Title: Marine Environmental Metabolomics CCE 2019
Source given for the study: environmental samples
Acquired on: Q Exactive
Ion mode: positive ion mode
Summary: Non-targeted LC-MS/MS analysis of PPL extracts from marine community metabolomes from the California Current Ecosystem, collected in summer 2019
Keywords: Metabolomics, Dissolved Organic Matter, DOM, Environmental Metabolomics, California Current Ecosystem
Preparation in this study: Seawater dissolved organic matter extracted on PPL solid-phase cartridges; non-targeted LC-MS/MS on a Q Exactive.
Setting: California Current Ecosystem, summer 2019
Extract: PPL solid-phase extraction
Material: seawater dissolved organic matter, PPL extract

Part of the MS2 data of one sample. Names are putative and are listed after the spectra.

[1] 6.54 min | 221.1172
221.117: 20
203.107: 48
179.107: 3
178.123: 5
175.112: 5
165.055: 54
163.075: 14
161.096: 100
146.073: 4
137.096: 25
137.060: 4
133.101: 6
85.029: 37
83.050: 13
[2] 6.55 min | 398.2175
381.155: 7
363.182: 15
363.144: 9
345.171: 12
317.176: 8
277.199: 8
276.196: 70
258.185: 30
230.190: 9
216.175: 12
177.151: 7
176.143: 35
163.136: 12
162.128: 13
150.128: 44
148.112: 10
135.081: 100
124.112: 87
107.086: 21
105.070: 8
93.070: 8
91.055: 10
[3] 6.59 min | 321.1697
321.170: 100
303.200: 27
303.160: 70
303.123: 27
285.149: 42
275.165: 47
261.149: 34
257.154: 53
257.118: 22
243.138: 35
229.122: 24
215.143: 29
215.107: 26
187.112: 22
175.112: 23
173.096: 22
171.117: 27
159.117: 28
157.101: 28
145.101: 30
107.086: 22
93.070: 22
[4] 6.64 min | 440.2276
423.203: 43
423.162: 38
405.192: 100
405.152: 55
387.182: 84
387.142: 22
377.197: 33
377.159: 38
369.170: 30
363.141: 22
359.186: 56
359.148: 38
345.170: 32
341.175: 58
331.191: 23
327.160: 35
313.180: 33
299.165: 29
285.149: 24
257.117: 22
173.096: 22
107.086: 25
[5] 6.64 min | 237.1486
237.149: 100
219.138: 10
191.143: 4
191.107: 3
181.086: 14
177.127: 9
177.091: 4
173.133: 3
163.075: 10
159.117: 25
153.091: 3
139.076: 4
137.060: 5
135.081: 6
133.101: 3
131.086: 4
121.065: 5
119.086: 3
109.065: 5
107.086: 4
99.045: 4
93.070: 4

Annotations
1 (221.1172): Composition C13H17O3+; not identified further.
Annotated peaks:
  m/z 221.117 C13H17O3+ (precursor)
  m/z 203.107 C13H15O2+ (H2O lost)
  m/z 175.112 C12H15O+ (CH2O2 lost)
  m/z 165.055 C9H9O3+ (C4H8 lost)
  m/z 163.075 C10H11O2+ (C3H6O lost)
  m/z 161.096 C11H13O+ (C2H4O2 lost)
  m/z 137.096 C9H13O+ (C4H4O2 lost)
  m/z 137.060 C8H9O2+ (C5H8O lost)
  m/z 85.029 C4H5O2+ (C9H12O lost)
  m/z 83.050 C5H7O+ (C8H10O2 lost)
2 (398.2175): Best ion formula, uncertain: C20H32NO7+.
Annotated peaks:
  m/z 363.182 C20H27O6+ (H2O + NH3 lost)
  m/z 345.171 C20H25O5+ (2 H2O + NH3 lost)
  m/z 317.176 C19H25O4+ (CH7NO3 lost)
  m/z 276.196 C17H26NO2+ (C3H6O5 lost)
  m/z 258.185 C17H24NO+ (C3H8O6 lost)
  m/z 230.190 C16H24N+ (C4H8O7 lost)
  m/z 216.175 C15H22N+ (C5H10O7 lost)
  m/z 176.143 C12H18N+
  m/z 163.136 C11H17N+•
  m/z 162.128 C11H16N+
  m/z 150.128 C10H16N+
  m/z 135.081 C9H11O+
  m/z 107.086 C8H11+
  m/z 105.070 C8H9+
  m/z 93.070 C7H9+
  m/z 91.055 C7H7+
3 (321.1697): C18H25O5+; most likely C18H24O5 as [M+H]+. No structure assigned. Estimated probability 0.88.
Annotated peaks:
  m/z 321.170 C18H25O5+ (precursor)
  m/z 303.160 C18H23O4+ (H2O lost)
  m/z 285.149 C18H21O3+ (2 H2O lost)
  m/z 275.165 C17H23O3+ (CH2O2 lost)
  m/z 261.149 C16H21O3+ (C2H4O2 lost)
  m/z 257.154 C17H21O2+ (CH2O2 + H2O lost)
  m/z 257.118 C16H17O3+ (C2H8O2 lost)
  m/z 243.138 C16H19O2+ (C2H6O3 lost)
  m/z 229.122 C15H17O2+ (C3H8O3 lost)
  m/z 215.143 C15H19O+ (C3H6O4 lost)
  m/z 215.107 C14H15O2+ (C4H10O3 lost)
  m/z 187.112 C13H15O+ (C5H10O4 lost)
  m/z 175.112 C12H15O+ (C6H10O4 lost)
  m/z 173.096 C12H13O+ (C6H12O4 lost)
  m/z 171.117 C13H15+ (C5H10O5 lost)
  m/z 159.117 C12H15+ (C6H10O5 lost)
  m/z 157.101 C12H13+ (C6H12O5 lost)
  m/z 107.086 C8H11+
  m/z 93.070 C7H9+
4 (440.2276): C22H34NO8+; most likely C22H30O8 as [M+NH4]+. No structure assigned.
Annotated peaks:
  m/z 423.203 C22H31O8+ (NH3 lost)
  m/z 405.192 C22H29O7+ (H2O + NH3 lost)
  m/z 387.182 C22H27O6+ (2 H2O + NH3 lost)
  m/z 377.197 C21H29O6+ (CH5NO2 lost)
  m/z 369.170 C22H25O5+ (H9NO3 lost)
  m/z 359.186 C21H27O5+ (CH7NO3 lost)
  m/z 345.170 C20H25O5+ (C2H9NO3 lost)
  m/z 341.175 C21H25O4+ (CH9NO4 lost)
  m/z 331.191 C20H27O4+ (C2H7NO4 lost)
  m/z 327.160 C20H23O4+ (C2H11NO4 lost)
  m/z 313.180 C20H25O3+ (C2H9NO5 lost)
  m/z 299.165 C19H23O3+ (C3H11NO5 lost)
  m/z 173.096 C12H13O+
  m/z 107.086 C8H11+
5 (237.1486): C14H21O3+; most likely C14H20O3 as [M+H]+. No structure assigned. Estimated probability 0.90.
Annotated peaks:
  m/z 237.149 C14H21O3+ (precursor)
  m/z 219.138 C14H19O2+ (H2O lost)
  m/z 191.143 C13H19O+ (CH2O2 lost)
  m/z 191.107 C12H15O2+ (C2H6O lost)
  m/z 181.086 C10H13O3+ (C4H8 lost)
  m/z 177.127 C12H17O+ (C2H4O2 lost)
  m/z 177.091 C11H13O2+ (C3H8O lost)
  m/z 173.133 C13H17+ (CH2O2 + H2O lost)
  m/z 163.075 C10H11O2+ (C4H10O lost)
  m/z 159.117 C12H15+ (C2H6O3 lost)
  m/z 153.091 C9H13O2+ (C5H8O lost)
  m/z 139.076 C8H11O2+ (C6H10O lost)
  m/z 137.060 C8H9O2+ (C6H12O lost)
  m/z 135.081 C9H11O+ (C5H10O2 lost)
  m/z 131.086 C10H11+ (C4H10O3 lost)
  m/z 121.065 C8H9O+ (C6H12O2 lost)
  m/z 119.086 C9H11+ (C5H10O3 lost)
  m/z 109.065 C7H9O+ (C7H12O2 lost)
  m/z 107.086 C8H11+ (C6H10O3 lost)
  m/z 99.045 C5H7O2+ (C9H14O lost)
  m/z 93.070 C7H9+ (C7H12O3 lost)
